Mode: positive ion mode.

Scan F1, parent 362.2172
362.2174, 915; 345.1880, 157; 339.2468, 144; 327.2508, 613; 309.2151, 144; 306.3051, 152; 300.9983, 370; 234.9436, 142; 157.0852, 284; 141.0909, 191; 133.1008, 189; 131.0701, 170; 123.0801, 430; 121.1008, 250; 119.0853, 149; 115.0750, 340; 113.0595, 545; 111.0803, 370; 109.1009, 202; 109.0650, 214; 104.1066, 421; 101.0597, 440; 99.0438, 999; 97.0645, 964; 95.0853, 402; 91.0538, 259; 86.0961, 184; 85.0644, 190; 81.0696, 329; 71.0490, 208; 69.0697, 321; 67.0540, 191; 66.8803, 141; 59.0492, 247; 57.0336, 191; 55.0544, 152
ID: The ion is C17H32NO7+. Confidence 0.98. tR 874 s. CE 32.
Peaks:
  362.2174 precursor
  345.1880 C17H29O7+ loss of NH3
  157.0852 C8H13O3+
  141.0909 C8H13O2+
  133.1008 C10H13+
  131.0701 C6H11O3+
  119.0853 C9H11+
  115.0750 C6H11O2+
  113.0595 C6H9O2+
  111.0803 C7H11O+
  109.1009 C8H13+
  109.0650 C7H9O+
  101.0597 C5H9O2+
  99.0438 C5H7O2+
  97.0645 C6H9O+
  95.0853 C7H11+
  91.0538 C7H7+
  85.0644 C5H9O+
  81.0696 C6H9+
  71.0490 C4H7O+
  69.0697 C5H9+
  67.0540 C5H7+
  59.0492 C3H7O+
  57.0336 C3H5O+
  55.0544 C4H7+

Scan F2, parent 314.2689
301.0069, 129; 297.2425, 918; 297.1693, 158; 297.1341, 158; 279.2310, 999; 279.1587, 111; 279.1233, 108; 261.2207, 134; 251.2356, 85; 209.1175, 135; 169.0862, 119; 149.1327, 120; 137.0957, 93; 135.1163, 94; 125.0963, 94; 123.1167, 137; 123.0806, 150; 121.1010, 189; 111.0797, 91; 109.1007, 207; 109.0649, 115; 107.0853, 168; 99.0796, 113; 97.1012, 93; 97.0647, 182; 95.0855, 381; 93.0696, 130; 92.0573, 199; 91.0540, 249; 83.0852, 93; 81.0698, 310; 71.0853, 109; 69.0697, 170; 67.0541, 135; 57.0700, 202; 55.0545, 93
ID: Likely formula C18H32O3 ([M+NH4]+, ion C18H36NO3+). Confidence 0.94. tR 875 s. CE 32.
Peaks:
  297.2425 C18H33O3+ loss of NH3
  279.2310 C18H31O2+ loss of H2O + NH3
  261.2207 C18H29O+ loss of 2 H2O + NH3
  251.2356 C17H31O+ loss of CH5NO2
  169.0862 C9H13O3+
  149.1327 C11H17+
  137.0957 C9H13O+
  135.1163 C10H15+
  125.0963 C8H13O+
  111.0797 C7H11O+
  109.1007 C8H13+
  109.0649 C7H9O+
  107.0853 C8H11+
  99.0796 C6H11O+
  97.1012 C7H13+
  97.0647 C6H9O+
  95.0855 C7H11+
  93.0696 C7H9+
  91.0540 C7H7+
  83.0852 C6H11+
  81.0698 C6H9+
  71.0853 C5H11+
  69.0697 C5H9+
  67.0541 C5H7+
  57.0700 C4H9+
  55.0545 C4H7+

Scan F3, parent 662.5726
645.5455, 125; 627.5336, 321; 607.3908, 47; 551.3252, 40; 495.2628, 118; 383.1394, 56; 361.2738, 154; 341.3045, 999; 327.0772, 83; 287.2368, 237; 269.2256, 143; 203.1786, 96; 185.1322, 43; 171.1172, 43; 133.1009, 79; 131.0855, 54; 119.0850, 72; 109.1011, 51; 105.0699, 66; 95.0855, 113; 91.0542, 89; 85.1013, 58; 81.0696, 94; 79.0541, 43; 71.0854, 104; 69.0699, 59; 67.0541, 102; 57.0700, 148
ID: [M+NH4]+ of DG 18:0_20:4, C41H72O5 (rule-based lipid annotation). tR 875 s. CE 32.
Peaks:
  645.5455 C41H73O5+ loss of NH3
  627.5336 C41H71O4+ loss of H2O + NH3
  361.2738 C23H37O3+
  341.3045 C21H41O3+
  287.2368 C20H31O+
  269.2256 C20H29+
  203.1786 C15H23+
  185.1322 C14H17+
  171.1172 C13H15+
  133.1009 C10H13+
  131.0855 C10H11+
  119.0850 C9H11+
  109.1011 C8H13+
  105.0699 C8H9+
  95.0855 C7H11+
  91.0542 C7H7+
  85.1013 C6H13+
  81.0696 C6H9+
  79.0541 C6H7+
  71.0854 C5H11+
  69.0699 C5H9+
  67.0541 C5H7+
  57.0700 C4H9+

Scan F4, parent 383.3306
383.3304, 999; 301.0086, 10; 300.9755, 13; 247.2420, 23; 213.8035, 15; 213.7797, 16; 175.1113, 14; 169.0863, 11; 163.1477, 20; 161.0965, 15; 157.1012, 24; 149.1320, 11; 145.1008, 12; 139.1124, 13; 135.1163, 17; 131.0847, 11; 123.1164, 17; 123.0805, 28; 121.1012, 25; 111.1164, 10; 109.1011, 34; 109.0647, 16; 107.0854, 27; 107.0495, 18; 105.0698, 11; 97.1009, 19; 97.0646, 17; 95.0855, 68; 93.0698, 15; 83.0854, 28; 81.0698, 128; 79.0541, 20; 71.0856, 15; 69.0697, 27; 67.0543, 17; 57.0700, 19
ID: The ion is C27H43O+. Confidence 0.99. tR 876 s. CE 32.
Possible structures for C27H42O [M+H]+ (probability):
  CC(C)CCCC(C)C1CCC2C3=CC=C4CC(=O)CCC4(C)C3CCC21C, p=0.30
  3,5-cholestadien-7-one, CC(C)CCCC(C)C1CCC2C3C(=O)C=C4C=CCCC4(C)C3CCC12C, p=0.19
  other, p=0.51
Peaks:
  383.3304 precursor
  247.2420 C18H31+
  175.1113 C12H15O+
  163.1477 C12H19+
  161.0965 C11H13O+
  157.1012 C12H13+
  149.1320 C11H17+
  145.1008 C11H13+
  139.1124 C9H15O+
  135.1163 C10H15+
  131.0847 C10H11+
  111.1164 C8H15+
  109.1011 C8H13+
  109.0647 C7H9O+
  107.0854 C8H11+
  107.0495 C7H7O+
  105.0698 C8H9+
  97.1009 C7H13+
  97.0646 C6H9O+
  95.0855 C7H11+
  93.0698 C7H9+
  83.0854 C6H11+
  81.0698 C6H9+
  79.0541 C6H7+
  71.0856 C5H11+
  69.0697 C5H9+
  67.0543 C5H7+
  57.0700 C4H9+

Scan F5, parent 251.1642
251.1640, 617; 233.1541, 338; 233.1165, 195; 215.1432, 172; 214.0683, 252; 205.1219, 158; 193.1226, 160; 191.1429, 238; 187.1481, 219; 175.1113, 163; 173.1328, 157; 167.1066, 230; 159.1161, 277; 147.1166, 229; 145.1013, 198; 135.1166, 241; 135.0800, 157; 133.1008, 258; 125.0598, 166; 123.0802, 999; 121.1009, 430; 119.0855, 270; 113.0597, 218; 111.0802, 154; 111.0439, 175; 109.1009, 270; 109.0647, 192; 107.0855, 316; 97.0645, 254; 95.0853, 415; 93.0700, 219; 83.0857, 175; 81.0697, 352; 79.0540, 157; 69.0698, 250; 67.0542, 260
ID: The ion is C15H23O3+. Confidence 1.00. tR 876 s. CE 32.
Peaks:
  251.1640 precursor
  233.1541 C15H21O2+ loss of H2O
  215.1432 C15H19O+ loss of 2 H2O
  205.1219 C13H17O2+ loss of C2H6O
  193.1226 C12H17O2+ loss of C3H6O
  191.1429 C13H19O+ loss of C2H4O2
  187.1481 C14H19+ loss of CH2O2 + H2O
  175.1113 C12H15O+ loss of C3H8O2
  173.1328 C13H17+ loss of C2H6O3
  167.1066 C10H15O2+ loss of C5H8O
  159.1161 C12H15+ loss of C3H8O3
  147.1166 C11H15+
  145.1013 C11H13+
  135.1166 C10H15+
  135.0800 C9H11O+
  133.1008 C10H13+
  125.0598 C7H9O2+
  119.0855 C9H11+
  113.0597 C6H9O2+
  111.0802 C7H11O+
  111.0439 C6H7O2+
  109.1009 C8H13+
  109.0647 C7H9O+
  107.0855 C8H11+
  97.0645 C6H9O+
  95.0853 C7H11+
  93.0700 C7H9+
  83.0857 C6H11+
  81.0697 C6H9+
  79.0540 C6H7+
  69.0698 C5H9+
  67.0542 C5H7+

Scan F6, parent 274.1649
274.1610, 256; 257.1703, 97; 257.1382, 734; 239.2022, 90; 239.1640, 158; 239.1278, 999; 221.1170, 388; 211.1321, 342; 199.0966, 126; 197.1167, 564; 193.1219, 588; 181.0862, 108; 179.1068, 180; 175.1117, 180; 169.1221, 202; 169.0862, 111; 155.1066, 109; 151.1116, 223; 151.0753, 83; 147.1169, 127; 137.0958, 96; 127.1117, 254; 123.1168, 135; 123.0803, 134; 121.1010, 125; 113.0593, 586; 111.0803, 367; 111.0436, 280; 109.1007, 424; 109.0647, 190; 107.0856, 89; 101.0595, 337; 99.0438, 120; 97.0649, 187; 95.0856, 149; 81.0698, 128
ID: The ion is C13H24NO5+. Confidence 1.00. tR 877 s. CE 32.
Peaks:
  257.1382 C13H21O5+ loss of NH3
  239.1278 C13H19O4+ loss of H2O + NH3
  221.1170 C13H17O3+ loss of 2 H2O + NH3
  211.1321 C12H19O3+ loss of CH5NO2
  199.0966 C10H15O4+ loss of C3H9NO
  197.1167 C11H17O3+ loss of C2H7NO2
  193.1219 C12H17O2+ loss of CH7NO3
  181.0862 C10H13O3+ loss of C3H11NO2
  179.1068 C11H15O2+ loss of C2H9NO3
  175.1117 C12H15O+ loss of CH9NO4
  169.1221 C10H17O2+
  169.0862 C9H13O3+
  155.1066 C9H15O2+
  151.1116 C10H15O+
  147.1169 C11H15+
  137.0958 C9H13O+
  127.1117 C8H15O+
  113.0593 C6H9O2+
  111.0803 C7H11O+
  111.0436 C6H7O2+
  109.1007 C8H13+
  109.0647 C7H9O+
  107.0856 C8H11+
  101.0595 C5H9O2+
  99.0438 C5H7O2+
  97.0649 C6H9O+
  95.0856 C7H11+
  81.0698 C6H9+

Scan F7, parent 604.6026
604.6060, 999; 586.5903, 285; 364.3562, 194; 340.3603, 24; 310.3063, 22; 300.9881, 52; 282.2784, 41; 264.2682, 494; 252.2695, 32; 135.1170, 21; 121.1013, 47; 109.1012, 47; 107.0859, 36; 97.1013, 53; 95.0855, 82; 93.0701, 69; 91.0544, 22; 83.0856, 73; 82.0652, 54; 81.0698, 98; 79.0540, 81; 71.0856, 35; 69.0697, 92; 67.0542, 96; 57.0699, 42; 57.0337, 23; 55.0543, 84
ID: ceramide; Cer 18:1;O2/22:0; C40H79NO3; [M+H-H2O]+. tR 877 s. CE 32.
Peaks:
  604.6060 precursor
  586.5903 C40H76NO+ loss of H2O
  364.3562 C24H46NO+
  282.2784 C18H36NO+
  264.2682 C18H34N+
  252.2695 C17H34N+
  135.1170 C10H15+
  109.1012 C8H13+
  107.0859 C8H11+
  97.1013 C7H13+
  95.0855 C7H11+
  93.0701 C7H9+
  91.0544 C7H7+
  83.0856 C6H11+
  82.0652 C5H8N+
  81.0698 C6H9+
  79.0540 C6H7+
  71.0856 C5H11+
  69.0697 C5H9+
  67.0542 C5H7+
  57.0699 C4H9+
  57.0337 C3H5O+
  55.0543 C4H7+

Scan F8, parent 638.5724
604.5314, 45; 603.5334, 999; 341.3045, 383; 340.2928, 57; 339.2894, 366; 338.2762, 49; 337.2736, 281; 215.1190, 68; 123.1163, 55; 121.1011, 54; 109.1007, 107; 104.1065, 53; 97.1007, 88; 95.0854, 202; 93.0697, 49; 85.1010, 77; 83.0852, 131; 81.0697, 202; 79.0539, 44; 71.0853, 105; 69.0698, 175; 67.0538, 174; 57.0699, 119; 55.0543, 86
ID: [M+NH4]+ of DG 36:2, C39H72O5 (rule-based lipid annotation). tR 877 s. CE 32.
Peaks:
  604.5314 C38H70NO4+ loss of CH6O
  603.5334 C39H71O4+ loss of H2O + NH3
  341.3045 C21H41O3+
  339.2894 C21H39O3+
  337.2736 C21H37O3+
  109.1007 C8H13+
  97.1007 C7H13+
  95.0854 C7H11+
  93.0697 C7H9+
  85.1010 C6H13+
  83.0852 C6H11+
  81.0697 C6H9+
  79.0539 C6H7+
  71.0853 C5H11+
  69.0698 C5H9+
  67.0538 C5H7+
  57.0699 C4H9+
  55.0543 C4H7+

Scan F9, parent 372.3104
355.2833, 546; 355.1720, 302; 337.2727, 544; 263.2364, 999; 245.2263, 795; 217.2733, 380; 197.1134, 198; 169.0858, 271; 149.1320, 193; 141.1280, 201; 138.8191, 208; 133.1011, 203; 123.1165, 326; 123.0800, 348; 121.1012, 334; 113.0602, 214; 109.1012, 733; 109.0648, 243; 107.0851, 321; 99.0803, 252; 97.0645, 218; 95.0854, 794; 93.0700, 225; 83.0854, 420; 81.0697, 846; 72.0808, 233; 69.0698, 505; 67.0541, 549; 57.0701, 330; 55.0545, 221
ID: The ion is C21H42NO4+. Confidence 1.00. tR 877 s. CE 32.
Peaks:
  355.2833 C21H39O4+ loss of NH3
  337.2727 C21H37O3+ loss of H2O + NH3
  263.2364 C18H31O+
  245.2263 C18H29+
  169.0858 C9H13O3+
  149.1320 C11H17+
  141.1280 C9H17O+
  133.1011 C10H13+
  113.0602 C6H9O2+
  109.1012 C8H13+
  109.0648 C7H9O+
  107.0851 C8H11+
  99.0803 C6H11O+
  97.0645 C6H9O+
  95.0854 C7H11+
  93.0700 C7H9+
  83.0854 C6H11+
  81.0697 C6H9+
  69.0698 C5H9+
  67.0541 C5H7+
  57.0701 C4H9+
  55.0545 C4H7+

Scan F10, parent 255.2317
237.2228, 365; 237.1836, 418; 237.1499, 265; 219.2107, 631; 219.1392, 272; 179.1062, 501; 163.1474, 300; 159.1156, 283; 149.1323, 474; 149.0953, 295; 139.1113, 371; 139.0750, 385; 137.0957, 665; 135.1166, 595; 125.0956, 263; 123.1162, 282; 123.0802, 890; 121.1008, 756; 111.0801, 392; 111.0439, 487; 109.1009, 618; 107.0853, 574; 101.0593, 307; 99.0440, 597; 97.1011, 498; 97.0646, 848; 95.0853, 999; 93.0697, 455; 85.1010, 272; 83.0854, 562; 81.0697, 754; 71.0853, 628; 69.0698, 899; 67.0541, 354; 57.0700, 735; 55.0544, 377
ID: The ion is C16H31O2+. Likely class: Fatty Acyls. Confidence 1.00. tR 878 s. CE 32.
Peaks:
  219.2107 C16H27+ loss of 2 H2O
  139.1113 C9H15O+
  137.0957 C9H13O+
  135.1166 C10H15+
  125.0956 C8H13O+
  111.0801 C7H11O+
  109.1009 C8H13+
  107.0853 C8H11+
  101.0593 C5H9O2+
  99.0440 C5H7O2+
  97.1011 C7H13+
  97.0646 C6H9O+
  95.0853 C7H11+
  93.0697 C7H9+
  85.1010 C6H13+
  83.0854 C6H11+
  81.0697 C6H9+
  71.0853 C5H11+
  69.0698 C5H9+
  67.0541 C5H7+
  57.0700 C4H9+
  55.0544 C4H7+

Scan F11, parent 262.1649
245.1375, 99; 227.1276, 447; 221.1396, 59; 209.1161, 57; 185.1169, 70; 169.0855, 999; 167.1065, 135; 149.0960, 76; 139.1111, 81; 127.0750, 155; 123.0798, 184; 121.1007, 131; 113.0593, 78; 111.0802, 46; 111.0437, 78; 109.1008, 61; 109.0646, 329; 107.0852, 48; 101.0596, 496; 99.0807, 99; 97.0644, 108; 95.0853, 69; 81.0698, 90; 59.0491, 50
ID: Likely formula C12H20O5 ([M+NH4]+, ion C12H24NO5+). Confidence 0.97. tR 879 s. CE 32.
Peaks:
  245.1375 C12H21O5+ loss of NH3
  227.1276 C12H19O4+ loss of H2O + NH3
  209.1161 C12H17O3+ loss of 2 H2O + NH3
  185.1169 C10H17O3+ loss of C2H7NO2
  169.0855 C9H13O3+ loss of C3H11NO2
  167.1065 C10H15O2+ loss of C2H9NO3
  149.0960 C10H13O+
  139.1111 C9H15O+
  127.0750 C7H11O2+
  113.0593 C6H9O2+
  111.0802 C7H11O+
  111.0437 C6H7O2+
  109.1008 C8H13+
  109.0646 C7H9O+
  107.0852 C8H11+
  101.0596 C5H9O2+
  99.0807 C6H11O+
  97.0644 C6H9O+
  95.0853 C7H11+
  81.0698 C6H9+
  59.0491 C3H7O+

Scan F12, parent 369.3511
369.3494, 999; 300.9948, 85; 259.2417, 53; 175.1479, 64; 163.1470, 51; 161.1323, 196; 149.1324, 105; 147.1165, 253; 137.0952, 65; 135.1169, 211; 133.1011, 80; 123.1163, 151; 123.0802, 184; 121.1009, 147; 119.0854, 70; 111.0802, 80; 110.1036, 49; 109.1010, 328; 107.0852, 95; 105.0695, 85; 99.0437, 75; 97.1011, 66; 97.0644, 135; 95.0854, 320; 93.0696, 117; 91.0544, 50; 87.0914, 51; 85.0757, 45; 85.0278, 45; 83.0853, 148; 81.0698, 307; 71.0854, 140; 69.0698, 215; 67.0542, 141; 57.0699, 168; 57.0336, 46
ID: The ion is C27H45+. Confidence 1.00. tR 879 s. CE 32.
Peaks:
  369.3494 precursor
  259.2417 C19H31+
  175.1479 C13H19+
  163.1470 C12H19+
  161.1323 C12H17+
  149.1324 C11H17+
  147.1165 C11H15+
  135.1169 C10H15+
  133.1011 C10H13+
  119.0854 C9H11+
  109.1010 C8H13+
  107.0852 C8H11+
  105.0695 C8H9+
  97.1011 C7H13+
  95.0854 C7H11+
  93.0696 C7H9+
  91.0544 C7H7+
  83.0853 C6H11+
  81.0698 C6H9+
  71.0854 C5H11+
  69.0698 C5H9+
  67.0542 C5H7+
  57.0699 C4H9+

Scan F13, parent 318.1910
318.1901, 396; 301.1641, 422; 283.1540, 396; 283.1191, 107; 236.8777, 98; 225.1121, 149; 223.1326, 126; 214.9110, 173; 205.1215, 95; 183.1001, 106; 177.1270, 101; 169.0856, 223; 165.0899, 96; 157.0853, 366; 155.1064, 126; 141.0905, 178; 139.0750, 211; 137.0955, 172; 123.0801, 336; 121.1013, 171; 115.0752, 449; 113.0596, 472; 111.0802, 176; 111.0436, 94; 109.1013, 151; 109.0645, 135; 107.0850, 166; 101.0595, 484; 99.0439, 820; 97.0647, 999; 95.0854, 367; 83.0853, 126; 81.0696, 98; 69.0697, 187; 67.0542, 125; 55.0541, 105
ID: The ion is C15H28NO6+. Confidence 0.97. tR 880 s. CE 32.
Peaks:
  318.1901 precursor
  301.1641 C15H25O6+ loss of NH3
  283.1540 C15H23O5+ loss of H2O + NH3
  225.1121 C12H17O4+ loss of C3H11NO2
  223.1326 C13H19O3+ loss of C2H9NO3
  205.1215 C13H17O2+
  183.1001 C10H15O3+
  177.1270 C12H17O+
  169.0856 C9H13O3+
  165.0899 C10H13O2+
  157.0853 C8H13O3+
  155.1064 C9H15O2+
  141.0905 C8H13O2+
  139.0750 C8H11O2+
  137.0955 C9H13O+
  115.0752 C6H11O2+
  113.0596 C6H9O2+
  111.0802 C7H11O+
  111.0436 C6H7O2+
  109.1013 C8H13+
  109.0645 C7H9O+
  107.0850 C8H11+
  101.0595 C5H9O2+
  99.0439 C5H7O2+
  97.0647 C6H9O+
  95.0854 C7H11+
  83.0853 C6H11+
  81.0696 C6H9+
  69.0697 C5H9+
  67.0542 C5H7+
  55.0541 C4H7+

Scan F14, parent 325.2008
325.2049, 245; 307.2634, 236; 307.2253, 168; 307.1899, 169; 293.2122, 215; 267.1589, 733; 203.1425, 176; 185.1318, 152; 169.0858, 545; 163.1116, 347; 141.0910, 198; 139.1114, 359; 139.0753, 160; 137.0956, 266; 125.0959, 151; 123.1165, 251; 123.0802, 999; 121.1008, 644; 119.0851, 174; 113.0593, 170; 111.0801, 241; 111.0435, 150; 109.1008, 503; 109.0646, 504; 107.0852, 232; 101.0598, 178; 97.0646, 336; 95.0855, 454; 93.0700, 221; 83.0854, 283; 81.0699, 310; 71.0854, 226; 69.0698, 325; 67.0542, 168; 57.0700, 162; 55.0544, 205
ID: The ion is C18H29O5+. Confidence 0.99. tR 880 s. CE 32.
Peaks:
  307.1899 C18H27O4+ loss of H2O
  267.1589 C15H23O4+ loss of C3H6O
  203.1425 C14H19O+
  169.0858 C9H13O3+
  163.1116 C11H15O+
  141.0910 C8H13O2+
  139.1114 C9H15O+
  139.0753 C8H11O2+
  137.0956 C9H13O+
  125.0959 C8H13O+
  119.0851 C9H11+
  113.0593 C6H9O2+
  111.0801 C7H11O+
  111.0435 C6H7O2+
  109.1008 C8H13+
  109.0646 C7H9O+
  107.0852 C8H11+
  101.0598 C5H9O2+
  97.0646 C6H9O+
  95.0855 C7H11+
  93.0700 C7H9+
  83.0854 C6H11+
  81.0699 C6H9+
  71.0854 C5H11+
  69.0698 C5H9+
  67.0542 C5H7+
  57.0700 C4H9+
  55.0544 C4H7+

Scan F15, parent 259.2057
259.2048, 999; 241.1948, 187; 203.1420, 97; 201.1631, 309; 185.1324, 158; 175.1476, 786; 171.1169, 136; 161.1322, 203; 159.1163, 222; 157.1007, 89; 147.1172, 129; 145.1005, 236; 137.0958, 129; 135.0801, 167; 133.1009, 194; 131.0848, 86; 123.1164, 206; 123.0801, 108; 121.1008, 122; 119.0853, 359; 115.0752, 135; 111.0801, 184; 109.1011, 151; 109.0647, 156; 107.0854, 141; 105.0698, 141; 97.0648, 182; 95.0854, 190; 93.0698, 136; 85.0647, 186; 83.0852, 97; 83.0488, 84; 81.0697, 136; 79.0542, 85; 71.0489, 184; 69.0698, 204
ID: The ion is C18H27O+. Confidence 1.00. tR 880 s. CE 32.
Peaks:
  259.2048 precursor
  241.1948 C18H25+ loss of H2O
  203.1420 C14H19O+ loss of C4H8
  201.1631 C15H21+ loss of C3H6O
  185.1324 C14H17+ loss of C4H10O
  175.1476 C13H19+ loss of C5H8O
  171.1169 C13H15+ loss of C5H12O
  161.1322 C12H17+ loss of C6H10O
  159.1163 C12H15+
  157.1007 C12H13+
  147.1172 C11H15+
  145.1005 C11H13+
  137.0958 C9H13O+
  135.0801 C9H11O+
  133.1009 C10H13+
  131.0848 C10H11+
  119.0853 C9H11+
  111.0801 C7H11O+
  109.1011 C8H13+
  109.0647 C7H9O+
  107.0854 C8H11+
  105.0698 C8H9+
  97.0648 C6H9O+
  95.0854 C7H11+
  93.0698 C7H9+
  85.0647 C5H9O+
  83.0852 C6H11+
  83.0488 C5H7O+
  81.0697 C6H9+
  79.0542 C6H7+
  71.0489 C4H7O+
  69.0698 C5H9+

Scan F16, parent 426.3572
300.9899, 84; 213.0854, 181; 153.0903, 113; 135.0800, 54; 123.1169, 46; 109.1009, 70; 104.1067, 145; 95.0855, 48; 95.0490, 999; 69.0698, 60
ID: Likely formula C25H44O4 ([M+NH4]+, ion C25H48NO4+). Confidence 0.91. tR 881 s. CE 32.
Peaks:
  153.0903 C9H13O2+
  135.0800 C9H11O+
  109.1009 C8H13+
  95.0855 C7H11+
  95.0490 C6H7O+
  69.0698 C5H9+

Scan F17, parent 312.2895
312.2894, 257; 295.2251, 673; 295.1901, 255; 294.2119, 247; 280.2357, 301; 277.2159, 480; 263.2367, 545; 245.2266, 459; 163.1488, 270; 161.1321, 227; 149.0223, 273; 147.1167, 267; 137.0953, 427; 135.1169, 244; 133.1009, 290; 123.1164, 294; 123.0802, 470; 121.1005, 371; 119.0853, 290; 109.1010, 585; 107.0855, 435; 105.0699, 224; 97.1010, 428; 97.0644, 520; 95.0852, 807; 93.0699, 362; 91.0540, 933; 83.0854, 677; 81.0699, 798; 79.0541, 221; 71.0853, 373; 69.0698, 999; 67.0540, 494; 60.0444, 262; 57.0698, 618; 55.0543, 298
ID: The ion is C19H38NO2+. Confidence 0.92. tR 882 s. CE 32.
Peaks:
  312.2894 precursor
  263.2367 C18H31O+ loss of CH7NO
  245.2266 C18H29+ loss of CH9NO2
  163.1488 C12H19+
  161.1321 C12H17+
  147.1167 C11H15+
  137.0953 C9H13O+
  135.1169 C10H15+
  133.1009 C10H13+
  119.0853 C9H11+
  109.1010 C8H13+
  107.0855 C8H11+
  105.0699 C8H9+
  97.1010 C7H13+
  97.0644 C6H9O+
  95.0852 C7H11+
  93.0699 C7H9+
  91.0540 C7H7+
  83.0854 C6H11+
  81.0699 C6H9+
  79.0541 C6H7+
  71.0853 C5H11+
  69.0698 C5H9+
  67.0540 C5H7+
  57.0698 C4H9+
  55.0543 C4H7+

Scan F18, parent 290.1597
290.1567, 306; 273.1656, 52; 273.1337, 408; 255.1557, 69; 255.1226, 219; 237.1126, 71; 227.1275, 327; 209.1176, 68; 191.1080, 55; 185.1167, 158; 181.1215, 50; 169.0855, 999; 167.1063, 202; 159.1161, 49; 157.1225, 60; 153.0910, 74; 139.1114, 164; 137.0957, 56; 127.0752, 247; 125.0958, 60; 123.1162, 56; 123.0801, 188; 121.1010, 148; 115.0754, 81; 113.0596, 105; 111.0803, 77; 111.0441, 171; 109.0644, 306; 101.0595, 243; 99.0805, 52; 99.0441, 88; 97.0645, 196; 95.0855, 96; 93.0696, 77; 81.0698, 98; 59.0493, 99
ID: The ion is C13H24NO6+. Confidence 0.98. tR 882 s. CE 32.
Peaks:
  290.1567 precursor
  273.1337 C13H21O6+ loss of NH3
  255.1226 C13H19O5+ loss of H2O + NH3
  237.1126 C13H17O4+ loss of 2 H2O + NH3
  227.1275 C12H19O4+ loss of CH5NO2
  209.1176 C12H17O3+ loss of CH7NO3
  185.1167 C10H17O3+
  181.1215 C11H17O2+
  169.0855 C9H13O3+
  167.1063 C10H15O2+
  159.1161 C12H15+
  157.1225 C9H17O2+
  153.0910 C9H13O2+
  139.1114 C9H15O+
  137.0957 C9H13O+
  127.0752 C7H11O2+
  125.0958 C8H13O+
  115.0754 C6H11O2+
  113.0596 C6H9O2+
  111.0803 C7H11O+
  111.0441 C6H7O2+
  109.0644 C7H9O+
  101.0595 C5H9O2+
  99.0805 C6H11O+
  99.0441 C5H7O2+
  97.0645 C6H9O+
  95.0855 C7H11+
  93.0696 C7H9+
  81.0698 C6H9+
  59.0493 C3H7O+

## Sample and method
Sample origin: Mus musculus
Instrument: Thermo Q Exactive HF hybrid Orbitrap
Medium: standard chow diet
Material: liver
Title: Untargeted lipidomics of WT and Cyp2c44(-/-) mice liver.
